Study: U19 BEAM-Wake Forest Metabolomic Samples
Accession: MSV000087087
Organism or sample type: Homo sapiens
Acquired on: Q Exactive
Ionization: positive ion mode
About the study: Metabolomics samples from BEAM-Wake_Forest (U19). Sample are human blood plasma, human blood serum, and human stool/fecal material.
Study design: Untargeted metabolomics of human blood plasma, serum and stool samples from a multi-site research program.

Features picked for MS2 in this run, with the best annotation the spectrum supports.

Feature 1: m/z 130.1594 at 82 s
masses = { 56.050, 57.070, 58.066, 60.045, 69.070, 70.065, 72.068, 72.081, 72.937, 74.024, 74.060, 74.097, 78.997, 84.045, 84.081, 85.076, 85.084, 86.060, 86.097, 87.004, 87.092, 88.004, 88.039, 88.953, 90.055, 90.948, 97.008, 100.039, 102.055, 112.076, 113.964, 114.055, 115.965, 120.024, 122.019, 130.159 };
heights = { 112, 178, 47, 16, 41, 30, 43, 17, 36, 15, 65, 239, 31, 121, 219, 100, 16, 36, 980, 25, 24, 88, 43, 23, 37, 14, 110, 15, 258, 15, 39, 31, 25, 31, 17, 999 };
annotation = ["", "C4H9+ loss of C4H11N", "C3H8N+ loss of C5H12", "", "C5H9+ loss of C3H11N", "", "", "", "", "", "", "C4H12N+ loss of C4H8", "", "", "", "", "", "", "C5H12N+ loss of C3H8", "", "", "", "", "", "", "", "", "", "", "", "", "", "", "", "", "C8H20N+ precursor"]
Interpretation: Composition C8H20N+; not identified further. Likely class: Organonitrogen compounds. Estimated probability 0.90.

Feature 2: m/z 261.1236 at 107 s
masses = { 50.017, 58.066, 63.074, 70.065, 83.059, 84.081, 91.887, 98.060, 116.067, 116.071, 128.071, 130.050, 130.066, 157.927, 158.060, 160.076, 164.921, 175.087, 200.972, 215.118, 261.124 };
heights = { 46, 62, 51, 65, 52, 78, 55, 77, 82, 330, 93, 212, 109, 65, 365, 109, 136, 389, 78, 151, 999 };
annotation = ["", "C3H8N+", "", "C4H8N+ loss of C10H9NO3", "", "C5H10N+ loss of C9H7NO3", "", "C5H8NO+ loss of C9H9NO2", "", "C5H10NO2+ loss of C9H7NO", "C6H10NO2+ loss of C8H7NO", "C5H8NO3+ loss of C9H9N", "C9H8N+ loss of C5H9NO3", "", "C10H8NO+ loss of C4H9NO2", "C10H10NO+ loss of C4H7NO2", "", "C10H11N2O+ loss of C4H6O2", "", "C13H15N2O+ loss of CH2O2", "C14H17N2O3+ precursor"]
Interpretation: Composition C14H17N2O3+; not identified further. Estimated probability 0.98.

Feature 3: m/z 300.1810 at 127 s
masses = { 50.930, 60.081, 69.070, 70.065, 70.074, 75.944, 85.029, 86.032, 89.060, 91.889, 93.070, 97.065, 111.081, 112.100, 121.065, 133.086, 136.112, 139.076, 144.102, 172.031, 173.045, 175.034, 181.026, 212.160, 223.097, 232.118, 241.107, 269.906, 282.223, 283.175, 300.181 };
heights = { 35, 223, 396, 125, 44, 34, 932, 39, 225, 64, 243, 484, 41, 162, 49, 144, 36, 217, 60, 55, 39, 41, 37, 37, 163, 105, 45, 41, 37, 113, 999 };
annotation = ["", "C3H10N+", "C5H9+", "C4H8N+", "", "", "C4H5O2+", "", "C4H9O2+", "", "C7H9+", "C6H9O+", "C7H11O+ loss of C8H15NO4", "", "C8H9O+ loss of C7H17NO4", "C6H13O3+ loss of C9H13NO2", "", "C8H11O2+ loss of C7H15NO3", "C7H14NO2+ loss of C8H12O3", "", "C7H9O5+ loss of C8H17N", "", "", "", "C12H15O4+ loss of C3H11NO", "C10H18NO5+ loss of C5H8", "C12H17O5+ loss of C3H9N", "", "", "", "C15H26NO5+ precursor"]
Interpretation: Level 3: CAR 8:2;O | C15H25NO5 | [M+H]+.

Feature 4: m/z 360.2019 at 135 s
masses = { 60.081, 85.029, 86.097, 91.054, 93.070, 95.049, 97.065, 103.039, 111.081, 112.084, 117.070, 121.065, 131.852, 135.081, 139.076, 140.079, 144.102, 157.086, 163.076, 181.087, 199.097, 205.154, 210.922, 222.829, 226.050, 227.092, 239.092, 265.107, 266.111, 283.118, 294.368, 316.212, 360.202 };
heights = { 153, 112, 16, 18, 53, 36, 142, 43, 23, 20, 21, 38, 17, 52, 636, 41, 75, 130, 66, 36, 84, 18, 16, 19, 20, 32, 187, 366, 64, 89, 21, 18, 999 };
annotation = ["C3H10N+", "C4H5O2+", "", "", "C7H9+", "C6H7O+", "C6H9O+", "C4H7O3+", "", "", "", "C8H9O+", "", "C9H11O+", "C8H11O2+", "", "C7H14NO2+", "C8H13O3+", "C10H11O2+ loss of C7H19NO5", "C10H13O3+ loss of C7H17NO4", "C10H15O4+ loss of C7H15NO3", "", "", "", "", "C11H15O5+ loss of C6H15NO2", "", "C14H17O5+ loss of C3H13NO2", "", "C14H19O6+ loss of C3H11NO", "", "", "C17H30NO7+ precursor"]
Interpretation: Ion C17H30NO7+, likely [M+H]+ of C17H29NO7; structure open. Estimated probability 0.92.

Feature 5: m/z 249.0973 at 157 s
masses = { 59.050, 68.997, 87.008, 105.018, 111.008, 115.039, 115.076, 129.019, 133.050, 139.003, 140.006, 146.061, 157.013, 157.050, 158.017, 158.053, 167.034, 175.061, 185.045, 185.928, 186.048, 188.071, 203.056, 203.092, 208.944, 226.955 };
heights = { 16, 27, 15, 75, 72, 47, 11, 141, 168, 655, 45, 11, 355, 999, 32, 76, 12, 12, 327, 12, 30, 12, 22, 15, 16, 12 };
annotation = ["", "", "", "C3H5O4+ loss of C7H12O3", "C5H3O3+ loss of C5H14O4", "C5H7O3+ loss of C5H10O4", "", "C5H5O4+ loss of C5H12O3", "C5H9O4+ loss of C5H8O3", "", "", "", "", "C7H9O4+ loss of C3H8O3", "", "", "", "", "C8H9O5+ loss of C2H8O2", "", "", "", "", "", "", ""]
Interpretation: Ion C10H17O7+, likely [M+H]+ of C10H16O7; structure open. Likely class: Carboxylic acids and derivatives. Estimated probability 1.00.
Chance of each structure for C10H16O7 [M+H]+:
- 5-ethoxy-3-ethoxycarbonyl-3-hydroxy-5-oxopentanoic acid, CCOC(=O)CC(O)(CC(=O)O)C(=O)OCC: 0.30
- CCOC(=O)CC(O)(CC(=O)OCC)C(=O)O: 0.29
- 2-ethoxy-2-(2-ethoxy-2-oxoethyl)butanedioic acid, CCOC(=O)CC(CC(=O)O)(OCC)C(=O)O: 0.05
- something else: 0.36
